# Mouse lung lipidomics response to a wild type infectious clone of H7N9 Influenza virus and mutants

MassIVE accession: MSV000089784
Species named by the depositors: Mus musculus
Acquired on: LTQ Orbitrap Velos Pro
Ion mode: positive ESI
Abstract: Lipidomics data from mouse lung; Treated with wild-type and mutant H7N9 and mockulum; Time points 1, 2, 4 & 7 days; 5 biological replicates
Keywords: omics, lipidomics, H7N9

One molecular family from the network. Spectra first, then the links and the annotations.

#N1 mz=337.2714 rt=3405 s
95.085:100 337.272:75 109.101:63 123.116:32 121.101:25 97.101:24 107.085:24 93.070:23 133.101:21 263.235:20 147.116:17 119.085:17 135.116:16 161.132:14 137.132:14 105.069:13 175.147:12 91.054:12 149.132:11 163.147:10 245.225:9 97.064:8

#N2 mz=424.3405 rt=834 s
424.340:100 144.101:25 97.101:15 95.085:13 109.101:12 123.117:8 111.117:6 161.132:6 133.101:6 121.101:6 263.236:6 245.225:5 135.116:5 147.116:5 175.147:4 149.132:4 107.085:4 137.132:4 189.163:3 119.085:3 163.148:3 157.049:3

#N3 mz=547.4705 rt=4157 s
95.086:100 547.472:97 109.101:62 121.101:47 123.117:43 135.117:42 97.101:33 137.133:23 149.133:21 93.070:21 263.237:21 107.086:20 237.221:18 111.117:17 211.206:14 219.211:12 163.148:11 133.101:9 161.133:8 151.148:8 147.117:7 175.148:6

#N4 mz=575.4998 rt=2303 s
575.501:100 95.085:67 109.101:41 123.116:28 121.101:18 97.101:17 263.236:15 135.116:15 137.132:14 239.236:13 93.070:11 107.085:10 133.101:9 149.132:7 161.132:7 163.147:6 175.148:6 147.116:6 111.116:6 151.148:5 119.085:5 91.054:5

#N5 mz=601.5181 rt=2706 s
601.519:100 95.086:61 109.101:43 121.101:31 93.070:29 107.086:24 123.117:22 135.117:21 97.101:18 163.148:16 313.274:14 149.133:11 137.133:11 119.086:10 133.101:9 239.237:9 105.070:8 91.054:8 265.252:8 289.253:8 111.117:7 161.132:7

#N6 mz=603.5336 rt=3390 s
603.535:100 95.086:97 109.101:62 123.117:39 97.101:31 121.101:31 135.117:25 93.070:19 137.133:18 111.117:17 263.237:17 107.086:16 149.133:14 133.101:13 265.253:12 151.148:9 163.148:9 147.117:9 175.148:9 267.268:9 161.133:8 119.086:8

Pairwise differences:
N6 - N4: 28.034 (+C2H4)
N4 - N3: 28.029 (+C2H4)
N5 - N4: 26.018 (+C2H2)
N6 - N1: 266.262 (+C18H34O)
N2 - N1: 87.069 (+C4H9NO)

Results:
N4: C37H67O4+; most likely C37H68O5 as [M+H-H2O]+. No structure assigned.
N6: Assigned ions: 135.117 C10H15+, 123.117 C9H15+, 121.101 C9H13+, 109.101 C8H13+, 97.101 C7H13+, 95.086 C7H11+. C39H71O4+; most likely C39H72O5 as [M+H-H2O]+. No structure assigned.
N3: Assigned ions: 109.101 C8H13+, 95.086 C7H11+. Composition C35H63O4+; not identified further. Likely class: Glycerolipids.
N5: C39H69O4+; most likely C39H70O5 as [M+H-H2O]+. No structure assigned. Likely class: Glycerolipids.
N1: Composition C21H37O3+; not identified further.
N2: Precursor ion composition C25H46NO4+; no structure assigned.
